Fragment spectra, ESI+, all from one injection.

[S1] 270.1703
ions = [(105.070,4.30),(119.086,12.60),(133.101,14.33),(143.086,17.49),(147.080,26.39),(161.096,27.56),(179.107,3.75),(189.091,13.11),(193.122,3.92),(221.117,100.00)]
C14H24NO4+; most likely C14H20O4 as [M+NH4]+. No structure assigned. Estimated probability 0.97. Observed at 7.4 min.
Peak assignments: 105.070 C8H9+ (C6H15NO4 lost) | 119.086 C9H11+ (C5H13NO4 lost) | 133.101 C10H13+ (C4H11NO4 lost) | 143.086 C11H11+ (C3H13NO4 lost) | 147.080 C10H11O+ (C4H13NO3 lost) | 161.096 C11H13O+ (C3H11NO3 lost) | 189.091 C12H13O2+ (C2H11NO2 lost) | 221.117 C13H17O3+ (CH7NO lost)

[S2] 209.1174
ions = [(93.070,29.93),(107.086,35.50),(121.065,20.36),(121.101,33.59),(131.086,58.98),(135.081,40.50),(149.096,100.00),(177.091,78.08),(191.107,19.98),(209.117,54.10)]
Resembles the [M+H]+ spectrum of Methyl jasmonate (CCC=CCC1C(=O)CCC1CC(=O)OC, m/z 225.1485); the precursor differs by -CH4. That gives C12H16O3 ([M+H]+). Treat the relationship as a lead only. Observed at 7.1 min.
Peak assignments: 93.070 C7H9+ (C5H8O3 lost) | 107.086 C8H11+ (C4H6O3 lost) | 121.101 C9H13+ (C3H4O3 lost) | 131.086 C10H11+ (C2H6O3 lost) | 135.081 C9H11O+ (C3H6O2 lost) | 149.096 C10H13O+ (C2H4O2 lost) | 177.091 C11H13O2+ (CH4O lost) | 191.107 C12H15O2+ (H2O lost) | 209.117 C12H17O3+ precursor

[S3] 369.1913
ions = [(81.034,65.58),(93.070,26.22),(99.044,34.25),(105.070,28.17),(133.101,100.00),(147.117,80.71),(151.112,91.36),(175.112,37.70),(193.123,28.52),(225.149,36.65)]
C19H29O7+; most likely C19H28O7 as [M+H]+. No structure assigned. Estimated probability 0.93. Observed at 7.2 min.
Peak assignments: 81.034 C5H5O+ | 93.070 C7H9+ | 99.044 C5H7O2+ | 105.070 C8H9+ | 133.101 C10H13+ | 147.117 C11H15+ | 151.112 C10H15O+ | 175.112 C12H15O+ (C7H14O6 lost) | 193.123 C12H17O2+ (C7H12O5 lost) | 225.149 C13H21O3+ (C6H8O4 lost)

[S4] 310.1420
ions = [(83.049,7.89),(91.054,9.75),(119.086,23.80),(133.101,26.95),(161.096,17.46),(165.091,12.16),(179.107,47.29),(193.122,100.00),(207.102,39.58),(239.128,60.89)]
Ion formula C13H25ClNO5+; adduct and structure open. Estimated probability 0.92. Observed at 7.6 min.
Peak assignments: 83.049 C5H7O+ | 91.054 C7H7+ | 119.086 C9H11+ (C4H14ClNO5 lost) | 133.101 C10H13+ (C3H12ClNO5 lost) | 161.096 C11H13O+ (C2H12ClNO4 lost) | 165.091 C10H13O2+ (C3H12ClNO3 lost) | 179.107 C11H15O2+ (C2H10ClNO3 lost) | 193.122 C12H17O2+ (CH8ClNO3 lost)

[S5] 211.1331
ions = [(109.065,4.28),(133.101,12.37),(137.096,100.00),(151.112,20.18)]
C12H19O3+; most likely C12H18O3 as [M+H]+. No structure assigned. Estimated probability 0.70. Observed at 7.3 min.
Peak assignments: 109.065 C7H9O+ (C5H10O2 lost) | 133.101 C10H13+ (C2H6O3 lost) | 137.096 C9H13O+ (C3H6O2 lost) | 151.112 C10H15O+ (C2H4O2 lost)

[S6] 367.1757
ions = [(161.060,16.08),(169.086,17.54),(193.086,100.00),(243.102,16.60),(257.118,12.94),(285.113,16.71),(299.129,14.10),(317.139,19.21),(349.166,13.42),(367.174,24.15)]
Ion formula C19H27O7+; adduct and structure open. Estimated probability 1.00. Observed at 6.9 min.
Peak assignments: 161.060 C10H9O2+ | 169.086 C9H13O3+ (C10H14O4 lost) | 193.086 C11H13O3+ (C8H14O4 lost) | 257.118 C16H17O3+ (C3H10O4 lost) | 285.113 C17H17O4+ (C2H10O3 lost) | 299.129 C18H19O4+ (CH8O3 lost) | 317.139 C18H21O5+ (CH6O2 lost) | 349.166 C19H25O6+ (H2O lost) | 367.174 C19H27O7+ precursor

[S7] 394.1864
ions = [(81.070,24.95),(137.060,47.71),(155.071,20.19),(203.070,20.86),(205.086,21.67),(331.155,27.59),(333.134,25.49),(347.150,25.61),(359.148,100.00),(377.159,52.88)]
C20H28NO7+; most likely C20H24O7 as [M+NH4]+. No structure assigned. Estimated probability 0.98. Observed at 7.2 min.
Peak assignments: 81.070 C6H9+ | 137.060 C8H9O2+ | 155.071 C8H11O3+ | 203.070 C12H11O3+ (C8H17NO4 lost) | 205.086 C12H13O3+ (C8H15NO4 lost) | 331.155 C19H23O5+ (CH5NO2 lost) | 333.134 C18H21O6+ (C2H7NO lost) | 347.150 C19H23O6+ (CH5NO lost) | 359.148 C20H23O6+ (H2O + NH3 lost) | 377.159 C20H25O7+ (NH3 lost)

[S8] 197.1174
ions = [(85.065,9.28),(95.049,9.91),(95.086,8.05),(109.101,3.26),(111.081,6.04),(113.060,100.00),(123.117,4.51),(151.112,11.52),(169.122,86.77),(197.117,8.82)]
Ion formula C11H17O3+; adduct and structure open. Estimated probability 1.00. Observed at 7.3 min.
Peak assignments: 85.065 C5H9O+ (C6H8O2 lost) | 95.049 C6H7O+ (C5H10O2 lost) | 95.086 C7H11+ (C4H6O3 lost) | 111.081 C7H11O+ (C4H6O2 lost) | 113.060 C6H9O2+ (C5H8O lost) | 123.117 C9H15+ (C2H2O3 lost) | 151.112 C10H15O+ (CH2O2 lost) | 169.122 C10H17O2+ (CO lost) | 197.117 C11H17O3+ precursor

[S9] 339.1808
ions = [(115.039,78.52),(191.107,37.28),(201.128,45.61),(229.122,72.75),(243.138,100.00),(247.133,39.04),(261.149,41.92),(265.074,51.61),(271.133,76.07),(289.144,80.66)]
Ion formula C18H27O6+; adduct and structure open. Estimated probability 1.00. Observed at 7.7 min.
Peak assignments: 115.039 C5H7O3+ | 191.107 C12H15O2+ (C6H12O4 lost) | 201.128 C14H17O+ (C4H10O5 lost) | 229.122 C15H17O2+ (C3H10O4 lost) | 243.138 C16H19O2+ (C2H8O4 lost) | 247.133 C15H19O3+ (C3H8O3 lost) | 261.149 C16H21O3+ (C2H6O3 lost) | 271.133 C17H19O3+ (CH8O3 lost) | 289.144 C17H21O4+ (CH6O2 lost)

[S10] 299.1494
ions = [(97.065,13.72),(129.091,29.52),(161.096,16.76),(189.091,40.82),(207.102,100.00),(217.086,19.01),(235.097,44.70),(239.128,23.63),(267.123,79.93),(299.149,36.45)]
C15H23O6+; most likely C15H22O6 as [M+H]+. No structure assigned. Estimated probability 0.90. Observed at 7.5 min.
Peak assignments: 97.065 C6H9O+ | 129.091 C7H13O2+ (C8H10O4 lost) | 161.096 C11H13O+ (C4H10O5 lost) | 189.091 C12H13O2+ (C3H10O4 lost) | 207.102 C12H15O3+ (C3H8O3 lost) | 217.086 C13H13O3+ (C2H10O3 lost) | 235.097 C13H15O4+ (C2H8O2 lost) | 239.128 C13H19O4+ (C2H4O2 lost) | 267.123 C14H19O5+ (CH4O lost) | 299.149 C15H23O6+ precursor

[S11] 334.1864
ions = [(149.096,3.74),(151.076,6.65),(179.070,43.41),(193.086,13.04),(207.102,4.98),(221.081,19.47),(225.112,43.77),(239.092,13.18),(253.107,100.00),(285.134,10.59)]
C15H28NO7+; most likely C15H24O7 as [M+NH4]+. No structure assigned. Estimated probability 0.97. Observed at 7.1 min.
Peak assignments: 151.076 C9H11O2+ (C6H17NO5 lost) | 179.070 C10H11O3+ (C5H17NO4 lost) | 207.102 C12H15O3+ (C3H13NO4 lost) | 221.081 C12H13O4+ (C3H15NO3 lost) | 225.112 C12H17O4+ (C3H11NO3 lost) | 239.092 C12H15O5+ (C3H13NO2 lost) | 253.107 C13H17O5+ (C2H11NO2 lost) | 285.134 C14H21O6+ (CH7NO lost)

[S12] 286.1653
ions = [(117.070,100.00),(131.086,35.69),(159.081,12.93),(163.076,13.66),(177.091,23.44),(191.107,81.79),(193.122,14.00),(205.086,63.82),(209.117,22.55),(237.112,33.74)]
Ion formula C14H24NO5+; adduct and structure open. Estimated probability 1.00. Observed at 7.1 min.
Peak assignments: 117.070 C9H9+ (C5H15NO5 lost) | 131.086 C10H11+ (C4H13NO5 lost) | 159.081 C11H11O+ (C3H13NO4 lost) | 177.091 C11H13O2+ (C3H11NO3 lost) | 191.107 C12H15O2+ (C2H9NO3 lost) | 193.122 C12H17O2+ (C2H7NO3 lost) | 205.086 C12H13O3+ (C2H11NO2 lost) | 209.117 C12H17O3+ (C2H7NO2 lost) | 237.112 C13H17O4+ (CH7NO lost)

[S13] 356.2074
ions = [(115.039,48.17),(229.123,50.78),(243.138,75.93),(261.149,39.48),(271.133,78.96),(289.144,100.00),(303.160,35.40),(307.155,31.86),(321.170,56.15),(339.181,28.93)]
C18H30NO6+; most likely C18H26O6 as [M+NH4]+. No structure assigned. Estimated probability 1.00. Observed at 7.7 min.
Peak assignments: 115.039 C5H7O3+ | 229.123 C15H17O2+ (C3H13NO4 lost) | 243.138 C16H19O2+ (C2H11NO4 lost) | 261.149 C16H21O3+ (C2H9NO3 lost) | 271.133 C17H19O3+ (CH11NO3 lost) | 289.144 C17H21O4+ (CH9NO2 lost) | 303.160 C18H23O4+ (2 H2O + NH3 lost) | 307.155 C17H23O5+ (CH7NO lost) | 321.170 C18H25O5+ (H2O + NH3 lost) | 339.181 C18H27O6+ (NH3 lost)

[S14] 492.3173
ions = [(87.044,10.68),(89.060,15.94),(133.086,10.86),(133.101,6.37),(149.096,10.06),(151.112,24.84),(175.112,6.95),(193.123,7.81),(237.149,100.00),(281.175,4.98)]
C24H46NO9+; most likely C24H42O9 as [M+NH4]+. No structure assigned. Estimated probability 0.99. Observed at 7.7 min.
Structure candidates for C24H42O9 [M+NH4]+, most likely first: CCC=CCC1C(=O)CCC1CC(=O)OCCOCCOCCOCCOCCOCCO (in silico): 0.16 | other: 0.84
Peak assignments: 87.044 C4H7O2+ | 89.060 C4H9O2+ | 133.086 C6H13O3+ | 133.101 C10H13+ | 149.096 C10H13O+ | 151.112 C10H15O+ | 175.112 C12H15O+ | 193.123 C12H17O2+ | 237.149 C14H21O3+

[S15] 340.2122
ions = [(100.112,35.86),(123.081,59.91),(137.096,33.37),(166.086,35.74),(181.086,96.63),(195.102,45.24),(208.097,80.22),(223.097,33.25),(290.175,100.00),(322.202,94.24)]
Ion formula C18H30NO5+; adduct and structure open. Estimated probability 0.99. Observed at 7.8 min.
Peak assignments: 100.112 C6H14N+ | 123.081 C8H11O+ | 137.096 C9H13O+ | 166.086 C9H12NO2+ (C9H18O3 lost) | 181.086 C10H13O3+ (C8H17NO2 lost) | 195.102 C11H15O3+ (C7H15NO2 lost) | 208.097 C11H14NO3+ (C7H16O2 lost) | 223.097 C12H15O4+ (C6H15NO lost) | 290.175 C17H24NO3+ (CH6O2 lost) | 322.202 C18H28NO4+ (H2O lost)

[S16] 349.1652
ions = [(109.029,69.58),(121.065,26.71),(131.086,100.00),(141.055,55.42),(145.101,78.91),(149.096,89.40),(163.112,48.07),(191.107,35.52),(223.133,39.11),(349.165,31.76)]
Ion formula C19H25O6+; adduct and structure open. Estimated probability 1.00. Observed at 7.3 min.
Peak assignments: 109.029 C6H5O2+ | 121.065 C8H9O+ | 131.086 C10H11+ | 141.055 C7H9O3+ | 145.101 C11H13+ | 149.096 C10H13O+ | 163.112 C11H15O+ (C8H10O5 lost) | 191.107 C12H15O2+ (C7H10O4 lost) | 223.133 C13H19O3+ (C6H6O3 lost) | 349.165 C19H25O6+ precursor

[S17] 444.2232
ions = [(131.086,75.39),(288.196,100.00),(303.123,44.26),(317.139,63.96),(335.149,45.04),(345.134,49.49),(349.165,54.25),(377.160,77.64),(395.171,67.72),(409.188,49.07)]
Ion formula C21H34NO9+; adduct and structure open. Estimated probability 1.00. Observed at 7.5 min.
Peak assignments: 131.086 C10H11+ | 288.196 C18H26NO2+ (C3H8O7 lost) | 317.139 C18H21O5+ (C3H13NO4 lost) | 335.149 C18H23O6+ (C3H11NO3 lost) | 345.134 C19H21O6+ (C2H13NO3 lost) | 349.165 C19H25O6+ (C2H9NO3 lost) | 377.160 C20H25O7+ (CH9NO2 lost) | 395.171 C20H27O8+ (CH7NO lost)

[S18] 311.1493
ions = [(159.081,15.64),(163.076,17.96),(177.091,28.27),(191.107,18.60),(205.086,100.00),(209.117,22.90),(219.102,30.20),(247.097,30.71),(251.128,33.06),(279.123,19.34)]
Ion formula C16H23O6+; adduct and structure open. Estimated probability 1.00. Observed at 7.7 min.
Peak assignments: 159.081 C11H11O+ (C5H12O5 lost) | 163.076 C10H11O2+ (C6H12O4 lost) | 177.091 C11H13O2+ (C5H10O4 lost) | 191.107 C12H15O2+ (C4H8O4 lost) | 205.086 C12H13O3+ (C4H10O3 lost) | 209.117 C12H17O3+ (C4H6O3 lost) | 219.102 C13H15O3+ (C3H8O3 lost) | 247.097 C14H15O4+ (C2H8O2 lost) | 251.128 C14H19O4+ (C2H4O2 lost) | 279.123 C15H19O5+ (CH4O lost)

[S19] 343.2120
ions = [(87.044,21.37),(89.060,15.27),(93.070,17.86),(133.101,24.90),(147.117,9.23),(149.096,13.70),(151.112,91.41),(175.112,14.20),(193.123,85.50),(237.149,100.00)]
C18H31O6+; most likely C18H30O6 as [M+H]+. No structure assigned. Estimated probability 0.99. Observed at 7.4 min.
Structure candidates for C18H30O6 [M+H]+, most likely first: CCC=CCC1C(=O)CCC1CC(=O)OCCOCCOCCO (in silico): 0.10 | other: 0.90
Peak assignments: 87.044 C4H7O2+ | 89.060 C4H9O2+ | 93.070 C7H9+ | 133.101 C10H13+ | 147.117 C11H15+ (C7H16O6 lost) | 149.096 C10H13O+ (C8H18O5 lost) | 151.112 C10H15O+ (C8H16O5 lost) | 175.112 C12H15O+ (C6H16O5 lost) | 193.123 C12H17O2+ (C6H14O4 lost) | 237.149 C14H21O3+ (C4H10O3 lost)

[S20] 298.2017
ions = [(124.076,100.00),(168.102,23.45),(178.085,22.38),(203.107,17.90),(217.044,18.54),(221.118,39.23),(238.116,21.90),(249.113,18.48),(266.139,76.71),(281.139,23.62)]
Ion formula C16H28NO4+; adduct and structure open. Estimated probability 0.95. Observed at 7.4 min.
Peak assignments: 124.076 C7H10NO+ (C9H18O3 lost) | 168.102 C9H14NO2+ (C7H14O2 lost) | 203.107 C13H15O2+ (C3H13NO2 lost) | 221.118 C13H17O3+ (C3H11NO lost)

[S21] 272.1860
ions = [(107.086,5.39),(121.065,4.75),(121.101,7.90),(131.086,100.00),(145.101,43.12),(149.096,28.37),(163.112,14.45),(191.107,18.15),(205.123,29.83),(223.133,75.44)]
Ion formula C14H26NO4+; adduct and structure open. Estimated probability 1.00. Observed at 7.3 min.
Peak assignments: 107.086 C8H11+ (C6H15NO4 lost) | 121.065 C8H9O+ (C6H17NO3 lost) | 121.101 C9H13+ (C5H13NO4 lost) | 131.086 C10H11+ (C4H15NO4 lost) | 145.101 C11H13+ (C3H13NO4 lost) | 149.096 C10H13O+ (C4H13NO3 lost) | 163.112 C11H15O+ (C3H11NO3 lost) | 191.107 C12H15O2+ (C2H11NO2 lost) | 205.123 C13H17O2+ (CH9NO2 lost) | 223.133 C13H19O3+ (CH7NO lost)

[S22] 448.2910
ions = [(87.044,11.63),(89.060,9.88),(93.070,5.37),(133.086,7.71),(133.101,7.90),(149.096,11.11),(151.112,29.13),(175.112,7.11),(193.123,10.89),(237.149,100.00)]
C22H42NO8+; most likely C22H38O8 as [M+NH4]+. No structure assigned. Estimated probability 0.99. Observed at 7.6 min.
Structure candidates for C22H38O8 [M+NH4]+, most likely first: CCC=CCC1C(=O)CCC1CC(=O)OCCOCCOCCOCCOCCO (in silico): 0.13 | other: 0.87
Peak assignments: 87.044 C4H7O2+ | 89.060 C4H9O2+ | 93.070 C7H9+ | 133.086 C6H13O3+ | 133.101 C10H13+ | 149.096 C10H13O+ | 151.112 C10H15O+ | 175.112 C12H15O+ | 193.123 C12H17O2+ | 237.149 C14H21O3+

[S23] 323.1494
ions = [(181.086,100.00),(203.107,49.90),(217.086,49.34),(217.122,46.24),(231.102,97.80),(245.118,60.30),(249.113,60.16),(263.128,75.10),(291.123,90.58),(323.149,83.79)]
Ion formula C17H23O6+; adduct and structure open. Estimated probability 1.00. Observed at 7.5 min.
Peak assignments: 181.086 C10H13O3+ (C7H10O3 lost) | 203.107 C13H15O2+ (C4H8O4 lost) | 217.086 C13H13O3+ (C4H10O3 lost) | 217.122 C14H17O2+ (C3H6O4 lost) | 231.102 C14H15O3+ (C3H8O3 lost) | 245.118 C15H17O3+ (C2H6O3 lost) | 249.113 C14H17O4+ (C3H6O2 lost) | 263.128 C15H19O4+ (C2H4O2 lost) | 291.123 C16H19O5+ (CH4O lost) | 323.149 C17H23O6+ precursor

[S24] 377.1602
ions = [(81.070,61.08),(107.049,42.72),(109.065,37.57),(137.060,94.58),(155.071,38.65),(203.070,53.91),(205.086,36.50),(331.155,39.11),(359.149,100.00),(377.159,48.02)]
Ion formula C20H25O7+; adduct and structure open. Possibly formed in the source. Estimated probability 1.00. Observed at 7.2 min.
Peak assignments: 81.070 C6H9+ | 107.049 C7H7O+ | 109.065 C7H9O+ | 137.060 C8H9O2+ | 155.071 C8H11O3+ | 203.070 C12H11O3+ (C8H14O4 lost) | 205.086 C12H13O3+ (C8H12O4 lost) | 331.155 C19H23O5+ (CH2O2 lost) | 359.149 C20H23O6+ (H2O lost) | 377.159 C20H25O7+ precursor

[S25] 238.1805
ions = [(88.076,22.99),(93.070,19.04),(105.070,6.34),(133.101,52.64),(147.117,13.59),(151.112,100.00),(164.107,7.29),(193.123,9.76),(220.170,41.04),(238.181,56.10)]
C14H24NO2+; most likely C14H23NO2 as [M+H]+. No structure assigned. Estimated probability 0.86. Observed at 7.0 min.
Peak assignments: 88.076 C4H10NO+ (C10H14O lost) | 93.070 C7H9+ (C7H15NO2 lost) | 105.070 C8H9+ (C6H15NO2 lost) | 133.101 C10H13+ (C4H11NO2 lost) | 147.117 C11H15+ (C3H9NO2 lost) | 151.112 C10H15O+ (C4H9NO lost) | 164.107 C10H14NO+ (C4H10O lost) | 193.123 C12H17O2+ (C2H7N lost) | 220.170 C14H22NO+ (H2O lost) | 238.181 C14H24NO2+ precursor

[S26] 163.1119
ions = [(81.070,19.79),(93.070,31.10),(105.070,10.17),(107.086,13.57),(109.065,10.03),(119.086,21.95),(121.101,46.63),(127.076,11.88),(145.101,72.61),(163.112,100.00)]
Ion formula C11H15O+; adduct and structure open. Estimated probability 1.00. Observed at 7.7 min.
Peak assignments: 81.070 C6H9+ (C5H6O lost) | 93.070 C7H9+ (C4H6O lost) | 105.070 C8H9+ (C3H6O lost) | 107.086 C8H11+ (C3H4O lost) | 109.065 C7H9O+ (C4H6 lost) | 119.086 C9H11+ (C2H4O lost) | 121.101 C9H13+ (C2H2O lost) | 145.101 C11H13+ (H2O lost) | 163.112 C11H15O+ precursor

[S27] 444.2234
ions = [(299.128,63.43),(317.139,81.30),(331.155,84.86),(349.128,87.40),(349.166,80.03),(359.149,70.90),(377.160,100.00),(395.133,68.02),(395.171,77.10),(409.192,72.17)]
C21H34NO9+; most likely C21H30O9 as [M+NH4]+. No structure assigned. Estimated probability 0.98. Observed at 6.9 min.
Peak assignments: 299.128 C18H19O4+ (C3H15NO5 lost) | 317.139 C18H21O5+ (C3H13NO4 lost) | 331.155 C19H23O5+ (C2H11NO4 lost) | 349.128 C18H21O7+ (C3H13NO2 lost) | 349.166 C19H25O6+ (C2H9NO3 lost) | 359.149 C20H23O6+ (CH11NO3 lost) | 377.160 C20H25O7+ (CH9NO2 lost) | 395.171 C20H27O8+ (CH7NO lost)

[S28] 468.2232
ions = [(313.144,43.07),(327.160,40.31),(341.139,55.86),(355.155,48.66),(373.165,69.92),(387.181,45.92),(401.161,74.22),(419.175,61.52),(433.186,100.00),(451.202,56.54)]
C23H34NO9+; most likely C23H30O9 as [M+NH4]+. No structure assigned. Estimated probability 0.96. Observed at 7.1 min.
Peak assignments: 327.160 C20H23O4+ (C3H11NO5 lost) | 341.139 C20H21O5+ (C3H13NO4 lost) | 355.155 C21H23O5+ (C2H11NO4 lost) | 373.165 C21H25O6+ (C2H9NO3 lost) | 387.181 C22H27O6+ (CH7NO3 lost) | 401.161 C22H25O7+ (CH9NO2 lost) | 433.186 C23H29O8+ (H2O + NH3 lost)

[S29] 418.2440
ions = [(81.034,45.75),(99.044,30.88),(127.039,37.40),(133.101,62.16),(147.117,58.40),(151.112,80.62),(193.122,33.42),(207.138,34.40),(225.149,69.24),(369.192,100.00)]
C20H36NO8+; most likely C20H32O8 as [M+NH4]+. No structure assigned. Estimated probability 0.98. Observed at 7.2 min.
Peak assignments: 81.034 C5H5O+ | 99.044 C5H7O2+ | 127.039 C6H7O3+ | 133.101 C10H13+ | 147.117 C11H15+ | 151.112 C10H15O+ | 193.122 C12H17O2+ | 207.138 C13H19O2+ | 225.149 C13H21O3+ (C7H15NO5 lost) | 369.192 C19H29O7+ (CH7NO lost)

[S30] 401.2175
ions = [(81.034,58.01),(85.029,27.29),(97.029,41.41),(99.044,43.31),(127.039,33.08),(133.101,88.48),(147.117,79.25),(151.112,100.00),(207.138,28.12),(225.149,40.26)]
C20H33O8+; most likely C20H32O8 as [M+H]+. No structure assigned. Class: Fatty Acyls. Estimated probability 0.97. Observed at 7.4 min.
Peak assignments: 81.034 C5H5O+ | 85.029 C4H5O2+ | 97.029 C5H5O2+ | 99.044 C5H7O2+ | 127.039 C6H7O3+ | 133.101 C10H13+ | 147.117 C11H15+ | 151.112 C10H15O+ | 207.138 C13H19O2+ (C7H14O6 lost) | 225.149 C13H21O3+ (C7H12O5 lost)

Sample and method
Source given for the study: Ocean Environmental Samples
Acquired on: Q Exactive
Setting: ocean, CCE P2107 cruise
Method: Q Exactive
Title: 220420 CCEP2107JA EnvMetabOrbi
